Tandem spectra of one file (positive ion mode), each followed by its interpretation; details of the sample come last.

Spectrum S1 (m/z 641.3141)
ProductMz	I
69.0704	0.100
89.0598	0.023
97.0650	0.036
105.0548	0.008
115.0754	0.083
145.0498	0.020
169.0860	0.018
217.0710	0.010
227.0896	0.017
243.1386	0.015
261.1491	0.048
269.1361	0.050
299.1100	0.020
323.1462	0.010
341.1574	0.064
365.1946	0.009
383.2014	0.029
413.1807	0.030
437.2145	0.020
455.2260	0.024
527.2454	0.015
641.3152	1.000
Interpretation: C30H50NaO13+; most likely C30H50O13 as [M+Na]+. No structure assigned. Another ion of the same compound would help confirm this. Retention 295 s.
Assigned peaks: 641.3152: precursor | 527.2454: C24H40NaO11+ (loss of C6H10O2) | 341.1574: C15H26NaO7+ | 323.1462: C15H24NaO6+ | 299.1100: C12H20NaO7+ | 269.1361: C12H22NaO5+ | 261.1491: C16H21O3+ | 243.1386: C16H19O2+ | 227.0896: C9H16NaO5+ | 217.0710: C9H13O6+ | 169.0860: C9H13O3+ | 145.0498: C6H9O4+ | 115.0754: C6H11O2+ | 105.0548: C4H9O3+ | 97.0650: C6H9O+ | 89.0598: C4H9O2+ | 69.0704: C5H9+

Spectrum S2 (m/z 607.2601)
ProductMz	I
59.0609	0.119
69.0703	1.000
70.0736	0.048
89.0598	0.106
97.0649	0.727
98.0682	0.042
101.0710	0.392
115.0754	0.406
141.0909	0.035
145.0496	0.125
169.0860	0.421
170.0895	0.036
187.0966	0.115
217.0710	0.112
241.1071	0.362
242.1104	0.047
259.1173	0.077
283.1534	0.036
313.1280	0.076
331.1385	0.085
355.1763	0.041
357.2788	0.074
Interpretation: Composition C27H43O15+; not identified further. Another ion of the same compound would help confirm this. Retention 279 s.
Assigned peaks: 355.1763: C18H27O7+ | 331.1385: C15H23O8+ | 313.1280: C15H21O7+ | 259.1173: C12H19O6+ | 241.1071: C12H17O5+ | 217.0710: C9H13O6+ | 187.0966: C9H15O4+ | 169.0860: C9H13O3+ | 145.0496: C6H9O4+ | 115.0754: C6H11O2+ | 97.0649: C6H9O+ | 89.0598: C4H9O2+ | 69.0703: C5H9+

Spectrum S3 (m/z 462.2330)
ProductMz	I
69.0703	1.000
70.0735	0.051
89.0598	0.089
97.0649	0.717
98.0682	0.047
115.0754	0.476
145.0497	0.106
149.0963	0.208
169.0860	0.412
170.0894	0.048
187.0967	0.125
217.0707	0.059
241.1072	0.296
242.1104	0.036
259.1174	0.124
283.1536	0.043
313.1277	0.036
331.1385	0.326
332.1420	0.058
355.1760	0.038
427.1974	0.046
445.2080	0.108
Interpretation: C21H36NO10+; most likely C21H32O10 as [M+NH4]+. No structure assigned. Retention 303 s.
Assigned peaks: 445.2080: C21H33O10+ (loss of NH3) | 427.1974: C21H31O9+ (loss of H2O + NH3) | 331.1385: C15H23O8+ (loss of C6H13NO2) | 283.1536: C15H23O5+ (loss of C6H13NO5) | 259.1174: C12H19O6+ | 241.1072: C12H17O5+ | 217.0707: C9H13O6+ | 187.0967: C9H15O4+ | 169.0860: C9H13O3+ | 149.0963: C10H13O+ | 145.0497: C6H9O4+ | 115.0754: C6H11O2+ | 97.0649: C6H9O+ | 89.0598: C4H9O2+ | 69.0703: C5H9+

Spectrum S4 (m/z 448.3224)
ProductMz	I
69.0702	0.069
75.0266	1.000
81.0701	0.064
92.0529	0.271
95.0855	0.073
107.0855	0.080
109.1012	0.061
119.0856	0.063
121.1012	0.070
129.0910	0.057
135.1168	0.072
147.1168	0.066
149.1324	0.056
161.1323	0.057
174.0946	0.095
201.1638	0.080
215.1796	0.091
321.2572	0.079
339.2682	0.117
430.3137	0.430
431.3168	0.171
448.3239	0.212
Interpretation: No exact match. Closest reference: Met-CDCA, CSCCC(NC(=O)CCC(C)C1CCC2C3C(O)CC4CC(O)CCC4(C)C3CCC12C)C(=O)O ([M+H-H2O]+ 506.3299), shifted by -58.0055 (-C2H2O2). Ion formula C27H46NO2S+. Treat the relationship as a lead only. Retention 290 s.
Assigned peaks: 448.3239: precursor | 430.3137: C27H44NOS+ (loss of H2O) | 339.2682: C24H35O+ (loss of C3H11NOS) | 321.2572: C24H33+ (loss of C3H13NO2S) | 215.1796: C16H23+ | 201.1638: C15H21+ | 174.0946: C8H16NOS+ | 161.1323: C12H17+ | 149.1324: C11H17+ | 147.1168: C11H15+ | 135.1168: C10H15+ | 121.1012: C9H13+ | 119.0856: C9H11+ | 109.1012: C8H13+ | 107.0855: C8H11+ | 95.0855: C7H11+ | 92.0529: C3H10NS+ | 81.0701: C6H9+ | 75.0266: C3H7S+

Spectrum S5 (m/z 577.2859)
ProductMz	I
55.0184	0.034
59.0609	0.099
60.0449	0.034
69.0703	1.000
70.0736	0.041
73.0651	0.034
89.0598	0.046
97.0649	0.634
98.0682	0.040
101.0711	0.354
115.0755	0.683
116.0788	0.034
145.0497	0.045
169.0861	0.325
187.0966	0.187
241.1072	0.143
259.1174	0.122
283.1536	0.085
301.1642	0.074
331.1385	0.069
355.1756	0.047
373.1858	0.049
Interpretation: Composition C27H45O13+; not identified further. Another ion of the same compound would help confirm this. Retention 282 s.
Assigned peaks: 373.1858: C18H29O8+ | 355.1756: C18H27O7+ | 331.1385: C15H23O8+ | 301.1642: C15H25O6+ | 283.1536: C15H23O5+ | 259.1174: C12H19O6+ | 241.1072: C12H17O5+ | 187.0966: C9H15O4+ | 169.0861: C9H13O3+ | 145.0497: C6H9O4+ | 115.0755: C6H11O2+ | 97.0649: C6H9O+ | 89.0598: C4H9O2+ | 69.0703: C5H9+

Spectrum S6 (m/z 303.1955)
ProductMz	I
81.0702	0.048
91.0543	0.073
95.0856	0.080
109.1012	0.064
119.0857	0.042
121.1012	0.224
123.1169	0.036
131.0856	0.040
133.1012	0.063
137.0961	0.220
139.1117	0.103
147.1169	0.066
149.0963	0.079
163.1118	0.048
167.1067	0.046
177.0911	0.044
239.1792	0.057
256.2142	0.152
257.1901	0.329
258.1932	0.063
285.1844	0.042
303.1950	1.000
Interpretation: Composition C19H27O3+; not identified further. Class: Prenol lipids. Retention 290 s.
Assigned peaks: 303.1950: precursor | 285.1844: C19H25O2+ (loss of H2O) | 257.1901: C18H25O+ (loss of CH2O2) | 239.1792: C18H23+ (loss of CH2O2 + H2O) | 177.0911: C11H13O2+ (loss of C8H14O) | 167.1067: C10H15O2+ (loss of C9H12O) | 163.1118: C11H15O+ (loss of C8H12O2) | 149.0963: C10H13O+ (loss of C9H14O2) | 147.1169: C11H15+ (loss of C8H12O3) | 139.1117: C9H15O+ (loss of C10H12O2) | 137.0961: C9H13O+ (loss of C10H14O2) | 133.1012: C10H13+ (loss of C9H14O3) | 131.0856: C10H11+ (loss of C9H16O3) | 123.1169: C9H15+ (loss of C10H12O3) | 121.1012: C9H13+ (loss of C10H14O3) | 119.0857: C9H11+ (loss of C10H16O3) | 109.1012: C8H13+ (loss of C11H14O3) | 95.0856: C7H11+ | 91.0543: C7H7+ | 81.0702: C6H9+

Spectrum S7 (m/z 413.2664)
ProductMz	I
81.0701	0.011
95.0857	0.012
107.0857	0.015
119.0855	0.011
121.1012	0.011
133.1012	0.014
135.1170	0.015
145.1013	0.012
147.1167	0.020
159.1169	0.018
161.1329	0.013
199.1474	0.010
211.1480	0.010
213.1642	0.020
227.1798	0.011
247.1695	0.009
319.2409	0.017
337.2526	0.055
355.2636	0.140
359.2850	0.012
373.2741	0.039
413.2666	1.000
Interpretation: Composition C24H38NaO4+; not identified further. Retention 299 s.
Assigned peaks: 413.2666: precursor | 373.2741: C24H37O3+ (loss of HNaO) | 355.2636: C24H35O2+ (loss of H3NaO2) | 247.1695: C16H23O2+ (loss of C8H15NaO2) | 227.1798: C17H23+ (loss of C7H15NaO4) | 213.1642: C16H21+ | 211.1480: C16H19+ | 199.1474: C15H19+ | 161.1329: C12H17+ | 159.1169: C12H15+ | 147.1167: C11H15+ | 145.1013: C11H13+ | 135.1170: C10H15+ | 133.1012: C10H13+ | 121.1012: C9H13+ | 119.0855: C9H11+ | 107.0857: C8H11+ | 95.0857: C7H11+ | 81.0701: C6H9+

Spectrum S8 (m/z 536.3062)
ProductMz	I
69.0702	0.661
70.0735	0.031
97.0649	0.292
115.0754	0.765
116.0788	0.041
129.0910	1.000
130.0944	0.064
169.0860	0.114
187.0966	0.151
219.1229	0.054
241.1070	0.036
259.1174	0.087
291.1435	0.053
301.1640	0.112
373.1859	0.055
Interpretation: C25H46NO11+; most likely C25H42O11 as [M+NH4]+. No structure assigned. Retention 298 s.
Assigned peaks: 373.1859: C18H29O8+ (loss of C7H17NO3) | 301.1640: C15H25O6+ | 291.1435: C13H23O7+ | 259.1174: C12H19O6+ | 219.1229: C10H19O5+ | 187.0966: C9H15O4+ | 169.0860: C9H13O3+ | 129.0910: C7H13O2+ | 115.0754: C6H11O2+ | 97.0649: C6H9O+ | 69.0702: C5H9+

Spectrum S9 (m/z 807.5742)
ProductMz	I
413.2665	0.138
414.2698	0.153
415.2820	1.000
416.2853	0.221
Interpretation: Composition C48H80NaO8+; not identified further. Retention 298 s.

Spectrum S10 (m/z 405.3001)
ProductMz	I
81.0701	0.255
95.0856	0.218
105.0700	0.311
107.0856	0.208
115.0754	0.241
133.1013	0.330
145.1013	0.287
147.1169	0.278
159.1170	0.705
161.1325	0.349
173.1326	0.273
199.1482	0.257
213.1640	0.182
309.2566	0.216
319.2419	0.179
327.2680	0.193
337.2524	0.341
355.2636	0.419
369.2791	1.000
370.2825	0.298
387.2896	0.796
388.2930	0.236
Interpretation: Composition C25H41O4+; not identified further. Retention 312 s.
Assigned peaks: 387.2896: C25H39O3+ (loss of H2O) | 369.2791: C25H37O2+ (loss of 2 H2O) | 355.2636: C24H35O2+ (loss of CH6O2) | 337.2524: C24H33O+ (loss of CH8O3) | 327.2680: C23H35O+ (loss of C2H6O3) | 319.2419: C24H31+ (loss of CH10O4) | 309.2566: C23H33+ (loss of C2H8O4) | 213.1640: C16H21+ (loss of C9H20O4) | 199.1482: C15H19+ | 173.1326: C13H17+ | 161.1325: C12H17+ | 159.1170: C12H15+ | 147.1169: C11H15+ | 145.1013: C11H13+ | 133.1013: C10H13+ | 115.0754: C6H11O2+ | 107.0856: C8H11+ | 105.0700: C8H9+ | 95.0856: C7H11+ | 81.0701: C6H9+

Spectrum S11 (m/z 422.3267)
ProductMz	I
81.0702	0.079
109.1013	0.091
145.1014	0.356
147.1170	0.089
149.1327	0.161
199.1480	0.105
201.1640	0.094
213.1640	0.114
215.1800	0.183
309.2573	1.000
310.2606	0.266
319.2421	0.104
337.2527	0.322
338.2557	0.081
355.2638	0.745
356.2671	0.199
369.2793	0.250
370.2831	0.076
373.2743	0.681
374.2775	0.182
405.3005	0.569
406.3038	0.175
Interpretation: Composition C25H44NO4+; not identified further. Retention 315 s.
Assigned peaks: 405.3005: C25H41O4+ (loss of NH3) | 373.2743: C24H37O3+ (loss of CH7NO) | 369.2793: C25H37O2+ (loss of 2 H2O + NH3) | 355.2638: C24H35O2+ (loss of CH9NO2) | 337.2527: C24H33O+ (loss of CH11NO3) | 319.2421: C24H31+ (loss of CH13NO4) | 309.2573: C23H33+ (loss of C2H11NO4) | 215.1800: C16H23+ | 213.1640: C16H21+ | 201.1640: C15H21+ | 199.1480: C15H19+ | 149.1327: C11H17+ | 147.1170: C11H15+ | 145.1014: C11H13+ | 109.1013: C8H13+ | 81.0702: C6H9+

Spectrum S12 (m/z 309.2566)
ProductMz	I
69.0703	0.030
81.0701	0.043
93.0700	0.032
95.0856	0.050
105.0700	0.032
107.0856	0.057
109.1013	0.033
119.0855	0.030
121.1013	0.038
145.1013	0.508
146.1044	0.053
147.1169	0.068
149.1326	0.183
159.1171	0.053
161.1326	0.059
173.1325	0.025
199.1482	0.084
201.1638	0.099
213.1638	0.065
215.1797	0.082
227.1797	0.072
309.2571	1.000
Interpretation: Composition C23H33+; not identified further. Possibly formed in the source. Retention 284 s.
Assigned peaks: 309.2571: precursor | 227.1797: C17H23+ (loss of C6H10) | 215.1797: C16H23+ (loss of C7H10) | 213.1638: C16H21+ (loss of C7H12) | 201.1638: C15H21+ (loss of C8H12) | 199.1482: C15H19+ (loss of C8H14) | 173.1325: C13H17+ (loss of C10H16) | 161.1326: C12H17+ (loss of C11H16) | 159.1171: C12H15+ (loss of C11H18) | 149.1326: C11H17+ (loss of C12H16) | 147.1169: C11H15+ (loss of C12H18) | 145.1013: C11H13+ (loss of C12H20) | 121.1013: C9H13+ (loss of C14H20) | 119.0855: C9H11+ (loss of C14H22) | 109.1013: C8H13+ | 107.0856: C8H11+ | 105.0700: C8H9+ | 95.0856: C7H11+ | 93.0700: C7H9+ | 81.0701: C6H9+ | 69.0703: C5H9+

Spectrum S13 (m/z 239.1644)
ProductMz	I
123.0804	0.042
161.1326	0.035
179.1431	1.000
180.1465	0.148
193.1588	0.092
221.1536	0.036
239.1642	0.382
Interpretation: Composition C14H23O3+; not identified further. Retention 311 s.
Assigned peaks: 239.1642: precursor | 193.1588: C13H21O+ (loss of CH2O2) | 179.1431: C12H19O+ (loss of C2H4O2) | 123.0804: C8H11O+ (loss of C6H12O2)

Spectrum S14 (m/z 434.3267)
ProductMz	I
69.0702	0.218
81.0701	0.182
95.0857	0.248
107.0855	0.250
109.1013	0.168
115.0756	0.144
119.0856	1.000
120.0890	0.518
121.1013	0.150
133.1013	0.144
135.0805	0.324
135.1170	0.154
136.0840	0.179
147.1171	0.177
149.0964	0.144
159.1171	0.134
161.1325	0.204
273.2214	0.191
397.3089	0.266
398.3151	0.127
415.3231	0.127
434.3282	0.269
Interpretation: Composition C26H44NO4+; not identified further. Retention 288 s.
Assigned peaks: 434.3282: precursor | 273.2214: C19H29O+ (loss of C7H15NO3) | 161.1325: C12H17+ | 159.1171: C12H15+ | 149.0964: C10H13O+ | 147.1171: C11H15+ | 135.1170: C10H15+ | 135.0805: C9H11O+ | 133.1013: C10H13+ | 121.1013: C9H13+ | 119.0856: C9H11+ | 115.0756: C6H11O2+ | 109.1013: C8H13+ | 107.0855: C8H11+ | 95.0857: C7H11+ | 81.0701: C6H9+ | 69.0702: C5H9+

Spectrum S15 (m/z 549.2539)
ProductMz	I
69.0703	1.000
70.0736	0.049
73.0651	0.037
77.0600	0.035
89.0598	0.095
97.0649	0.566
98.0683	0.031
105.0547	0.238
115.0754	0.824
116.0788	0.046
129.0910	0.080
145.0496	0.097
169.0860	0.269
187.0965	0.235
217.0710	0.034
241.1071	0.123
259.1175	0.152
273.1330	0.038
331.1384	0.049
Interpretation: Composition C25H41O13+; not identified further. Another ion of the same compound would help confirm this. Retention 295 s.
Assigned peaks: 331.1384: C15H23O8+ | 259.1175: C12H19O6+ | 241.1071: C12H17O5+ | 187.0965: C9H15O4+ | 169.0860: C9H13O3+ | 145.0496: C6H9O4+ | 129.0910: C7H13O2+ | 115.0754: C6H11O2+ | 105.0547: C4H9O3+ | 97.0649: C6H9O+ | 89.0598: C4H9O2+ | 69.0703: C5H9+

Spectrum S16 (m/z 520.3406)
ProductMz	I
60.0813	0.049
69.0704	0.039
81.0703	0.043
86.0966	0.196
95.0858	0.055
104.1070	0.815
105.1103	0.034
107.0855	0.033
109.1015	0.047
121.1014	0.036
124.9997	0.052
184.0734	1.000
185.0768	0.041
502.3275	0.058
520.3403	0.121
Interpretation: LPC 18:2, C26H50NO7P, [M+H]+; lysophosphatidylcholine by its class-specific fragments. Retention 304 s.
Assigned peaks: 520.3403: precursor | 502.3275: C26H49NO6P+ (loss of H2O) | 184.0734: C5H15NO4P+ | 124.9997: C2H6O4P+ | 109.1015: C8H13+ | 104.1070: C5H14NO+ | 95.0858: C7H11+ | 86.0966: C5H12N+ | 81.0703: C6H9+ | 60.0813: C3H10N+

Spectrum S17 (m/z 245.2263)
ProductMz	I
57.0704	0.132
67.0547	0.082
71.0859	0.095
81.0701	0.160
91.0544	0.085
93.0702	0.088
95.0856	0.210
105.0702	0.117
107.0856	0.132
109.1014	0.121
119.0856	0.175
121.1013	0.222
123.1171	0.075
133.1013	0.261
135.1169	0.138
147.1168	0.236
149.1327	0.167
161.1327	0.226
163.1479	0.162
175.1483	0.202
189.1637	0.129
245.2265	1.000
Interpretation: Composition C18H29+; not identified further. Retention 317 s.
Assigned peaks: 245.2265: precursor | 189.1637: C14H21+ (loss of C4H8) | 175.1483: C13H19+ (loss of C5H10) | 163.1479: C12H19+ (loss of C6H10) | 161.1327: C12H17+ (loss of C6H12) | 149.1327: C11H17+ (loss of C7H12) | 147.1168: C11H15+ (loss of C7H14) | 135.1169: C10H15+ (loss of C8H14) | 133.1013: C10H13+ (loss of C8H16) | 123.1171: C9H15+ (loss of C9H14) | 121.1013: C9H13+ (loss of C9H16) | 119.0856: C9H11+ (loss of C9H18) | 109.1014: C8H13+ (loss of C10H16) | 107.0856: C8H11+ (loss of C10H18) | 105.0702: C8H9+ (loss of C10H20) | 95.0856: C7H11+ (loss of C11H18) | 93.0702: C7H9+ (loss of C11H20) | 91.0544: C7H7+ (loss of C11H22) | 81.0701: C6H9+ (loss of C12H20) | 71.0859: C5H11+ (loss of C13H18) | 67.0547: C5H7+ (loss of C13H22) | 57.0704: C4H9+ (loss of C14H20)

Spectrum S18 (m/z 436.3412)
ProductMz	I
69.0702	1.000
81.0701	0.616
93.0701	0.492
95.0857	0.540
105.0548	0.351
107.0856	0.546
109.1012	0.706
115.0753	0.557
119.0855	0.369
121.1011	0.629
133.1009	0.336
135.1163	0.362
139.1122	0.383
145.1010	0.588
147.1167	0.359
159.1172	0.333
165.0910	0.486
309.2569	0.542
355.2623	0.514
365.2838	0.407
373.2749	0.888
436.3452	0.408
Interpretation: C26H46NO4+; most likely C26H42O4 as [M+NH4]+. No structure assigned. Retention 285 s.
Structure candidates for C26H42O4 [M+NH4]+, most likely first: 0.12 CCOC(=O)CCC(C)C1CCC2C3CCC4CC(O)CCC4(C)C3CC(=O)C12C (in silico) | 0.06 COC(=O)CCC(C)C1CCC2C3CCC4CC(OC)CCC4(C)C3CC(=O)C12C | 0.03 CCC1C(=O)C2C3CCC(C(C)CCC(=O)O)C3(C)CCC2C2(C)CCC(O)CC12 | 0.79 none of these
Assigned peaks: 436.3452: precursor | 373.2749: C24H37O3+ (loss of C2H9NO) | 365.2838: C26H37O+ (loss of H9NO3) | 355.2623: C24H35O2+ (loss of C2H11NO2) | 309.2569: C23H33+ (loss of C3H13NO4) | 165.0910: C10H13O2+ | 159.1172: C12H15+ | 147.1167: C11H15+ | 145.1010: C11H13+ | 139.1122: C9H15O+ | 135.1163: C10H15+ | 133.1009: C10H13+ | 121.1011: C9H13+ | 119.0855: C9H11+ | 115.0753: C6H11O2+ | 109.1012: C8H13+ | 107.0856: C8H11+ | 105.0548: C4H9O3+ | 95.0857: C7H11+ | 93.0701: C7H9+ | 81.0701: C6H9+ | 69.0702: C5H9+

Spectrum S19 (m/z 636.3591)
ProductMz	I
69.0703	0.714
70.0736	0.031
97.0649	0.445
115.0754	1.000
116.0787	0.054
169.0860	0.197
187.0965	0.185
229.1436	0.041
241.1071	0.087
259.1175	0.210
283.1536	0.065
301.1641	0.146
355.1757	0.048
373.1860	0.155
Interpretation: C30H54NO13+; most likely C30H50O13 as [M+NH4]+. No structure assigned. Retention 295 s.
Assigned peaks: 373.1860: C18H29O8+ | 355.1757: C18H27O7+ | 301.1641: C15H25O6+ | 283.1536: C15H23O5+ | 259.1175: C12H19O6+ | 241.1071: C12H17O5+ | 229.1436: C12H21O4+ | 187.0965: C9H15O4+ | 169.0860: C9H13O3+ | 115.0754: C6H11O2+ | 97.0649: C6H9O+ | 69.0703: C5H9+

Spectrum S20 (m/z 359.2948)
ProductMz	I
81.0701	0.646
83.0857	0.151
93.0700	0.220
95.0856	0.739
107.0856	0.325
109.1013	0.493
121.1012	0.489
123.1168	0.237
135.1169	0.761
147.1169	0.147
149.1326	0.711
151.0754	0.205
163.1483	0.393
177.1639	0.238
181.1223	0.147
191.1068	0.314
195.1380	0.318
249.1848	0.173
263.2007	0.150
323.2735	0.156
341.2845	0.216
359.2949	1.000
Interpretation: Composition C24H39O2+; not identified further. Retention 319 s.
Assigned peaks: 359.2949: precursor | 341.2845: C24H37O+ (loss of H2O) | 323.2735: C24H35+ (loss of 2 H2O) | 263.2007: C17H27O2+ (loss of C7H12) | 249.1848: C16H25O2+ (loss of C8H14) | 195.1380: C12H19O2+ (loss of C12H20) | 191.1068: C12H15O2+ (loss of C12H24) | 181.1223: C11H17O2+ (loss of C13H22) | 177.1639: C13H21+ (loss of C11H18O2) | 163.1483: C12H19+ (loss of C12H20O2) | 151.0754: C9H11O2+ | 149.1326: C11H17+ | 147.1169: C11H15+ | 135.1169: C10H15+ | 123.1168: C9H15+ | 121.1012: C9H13+ | 109.1013: C8H13+ | 107.0856: C8H11+ | 95.0856: C7H11+ | 93.0700: C7H9+ | 83.0857: C6H11+ | 81.0701: C6H9+

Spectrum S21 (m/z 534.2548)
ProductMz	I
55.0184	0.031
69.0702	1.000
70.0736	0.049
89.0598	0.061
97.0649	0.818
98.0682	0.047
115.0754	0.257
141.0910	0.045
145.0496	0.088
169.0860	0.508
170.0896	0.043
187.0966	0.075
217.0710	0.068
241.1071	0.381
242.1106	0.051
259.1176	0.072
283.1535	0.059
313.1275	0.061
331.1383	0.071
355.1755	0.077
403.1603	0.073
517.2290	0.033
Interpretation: C24H40NO12+; most likely C24H36O12 as [M+NH4]+. No structure assigned. Retention 309 s.
Assigned peaks: 403.1603: C18H27O10+ (loss of C6H13NO2) | 355.1755: C18H27O7+ (loss of C6H13NO5) | 331.1383: C15H23O8+ | 313.1275: C15H21O7+ | 283.1535: C15H23O5+ | 259.1176: C12H19O6+ | 241.1071: C12H17O5+ | 217.0710: C9H13O6+ | 187.0966: C9H15O4+ | 169.0860: C9H13O3+ | 145.0496: C6H9O4+ | 141.0910: C8H13O2+ | 115.0754: C6H11O2+ | 97.0649: C6H9O+ | 89.0598: C4H9O2+ | 69.0702: C5H9+

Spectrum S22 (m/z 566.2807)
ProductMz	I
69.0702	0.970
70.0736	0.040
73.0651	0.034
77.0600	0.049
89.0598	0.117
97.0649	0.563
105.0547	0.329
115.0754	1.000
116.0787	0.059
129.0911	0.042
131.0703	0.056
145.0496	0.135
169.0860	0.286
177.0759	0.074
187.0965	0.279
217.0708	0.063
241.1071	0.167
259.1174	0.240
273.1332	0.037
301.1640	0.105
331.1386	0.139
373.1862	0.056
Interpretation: C25H44NO13+; most likely C25H40O13 as [M+NH4]+. No structure assigned. Class: Carboxylic acids and derivatives. Retention 293 s.
Assigned peaks: 373.1862: C18H29O8+ (loss of C7H15NO5) | 331.1386: C15H23O8+ | 301.1640: C15H25O6+ | 259.1174: C12H19O6+ | 241.1071: C12H17O5+ | 217.0708: C9H13O6+ | 187.0965: C9H15O4+ | 177.0759: C7H13O5+ | 169.0860: C9H13O3+ | 145.0496: C6H9O4+ | 131.0703: C6H11O3+ | 129.0911: C7H13O2+ | 115.0754: C6H11O2+ | 105.0547: C4H9O3+ | 97.0649: C6H9O+ | 89.0598: C4H9O2+ | 77.0600: C3H9O2+ | 69.0702: C5H9+

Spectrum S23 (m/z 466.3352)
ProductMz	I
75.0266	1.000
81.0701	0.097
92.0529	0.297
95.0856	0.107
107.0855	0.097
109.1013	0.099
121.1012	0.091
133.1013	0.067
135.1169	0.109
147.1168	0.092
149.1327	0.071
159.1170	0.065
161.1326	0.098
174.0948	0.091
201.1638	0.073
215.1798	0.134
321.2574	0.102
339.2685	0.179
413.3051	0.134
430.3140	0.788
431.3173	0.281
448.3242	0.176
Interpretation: C27H48NO3S+; most likely C27H47NO3S as [M+H]+. No structure assigned. Class: Steroids and steroid derivatives. Retention 303 s.
Structure candidates for C27H47NO3S [M+H]+, most likely first: 0.16 CSCCNC(=O)CCC(C)C1CCC2C3CCC4CC(O)CCC4(C)C3CC(O)C12C | 0.11 CSCCNC(=O)CCC(C)C1CCC2C3C(O)CC4CC(O)CCC4(C)C3CCC12C | 0.03 CSCCNC(=O)CCC(C)C1CCC2C3CC(O)C4CC(O)CCC4(C)C3CCC12C (in silico) | 0.70 none of these
Assigned peaks: 448.3242: C27H46NO2S+ (loss of H2O) | 430.3140: C27H44NOS+ (loss of 2 H2O) | 339.2685: C24H35O+ (loss of C3H13NO2S) | 321.2574: C24H33+ (loss of C3H15NO3S) | 215.1798: C16H23+ | 201.1638: C15H21+ | 174.0948: C8H16NOS+ | 161.1326: C12H17+ | 159.1170: C12H15+ | 149.1327: C11H17+ | 147.1168: C11H15+ | 135.1169: C10H15+ | 133.1013: C10H13+ | 121.1012: C9H13+ | 109.1013: C8H13+ | 107.0855: C8H11+ | 95.0856: C7H11+ | 92.0529: C3H10NS+ | 81.0701: C6H9+ | 75.0266: C3H7S+

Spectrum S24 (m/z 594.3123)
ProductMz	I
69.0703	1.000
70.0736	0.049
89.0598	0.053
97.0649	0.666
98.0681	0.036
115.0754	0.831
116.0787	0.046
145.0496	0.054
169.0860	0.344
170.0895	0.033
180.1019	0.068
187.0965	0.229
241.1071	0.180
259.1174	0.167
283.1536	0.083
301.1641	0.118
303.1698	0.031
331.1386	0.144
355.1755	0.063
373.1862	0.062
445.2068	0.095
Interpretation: C27H48NO13+; most likely C27H44O13 as [M+NH4]+. No structure assigned. Retention 280 s.
Assigned peaks: 445.2068: C21H33O10+ (loss of C6H15NO3) | 373.1862: C18H29O8+ | 355.1755: C18H27O7+ | 331.1386: C15H23O8+ | 301.1641: C15H25O6+ | 283.1536: C15H23O5+ | 259.1174: C12H19O6+ | 241.1071: C12H17O5+ | 187.0965: C9H15O4+ | 180.1019: C10H14NO2+ | 169.0860: C9H13O3+ | 145.0496: C6H9O4+ | 115.0754: C6H11O2+ | 97.0649: C6H9O+ | 89.0598: C4H9O2+ | 69.0703: C5H9+

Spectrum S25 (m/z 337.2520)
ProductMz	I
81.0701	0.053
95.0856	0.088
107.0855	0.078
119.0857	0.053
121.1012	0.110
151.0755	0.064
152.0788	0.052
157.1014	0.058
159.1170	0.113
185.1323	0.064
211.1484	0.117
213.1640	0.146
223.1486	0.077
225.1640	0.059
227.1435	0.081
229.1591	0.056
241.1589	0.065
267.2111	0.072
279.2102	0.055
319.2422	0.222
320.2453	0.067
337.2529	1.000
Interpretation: Composition C24H33O+; not identified further. Retention 299 s.
Assigned peaks: 337.2529: precursor | 319.2422: C24H31+ (loss of H2O) | 279.2102: C21H27+ (loss of C3H6O) | 267.2111: C20H27+ (loss of C4H6O) | 241.1589: C17H21O+ (loss of C7H12) | 229.1591: C16H21O+ (loss of C8H12) | 227.1435: C16H19O+ (loss of C8H14) | 225.1640: C17H21+ (loss of C7H12O) | 223.1486: C17H19+ (loss of C7H14O) | 213.1640: C16H21+ (loss of C8H12O) | 211.1484: C16H19+ (loss of C8H14O) | 185.1323: C14H17+ (loss of C10H16O) | 159.1170: C12H15+ (loss of C12H18O) | 157.1014: C12H13+ (loss of C12H20O) | 121.1012: C9H13+ | 119.0857: C9H11+ | 107.0855: C8H11+ | 95.0856: C7H11+ | 81.0701: C6H9+

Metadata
Species: Rattus norvegicus
Acquired on: Q Exactive
Study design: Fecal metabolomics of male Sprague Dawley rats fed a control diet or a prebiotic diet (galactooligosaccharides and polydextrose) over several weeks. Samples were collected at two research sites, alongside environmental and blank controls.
Material: feces
Title: ONR RatStudy
Tags: Sleep Deprivation
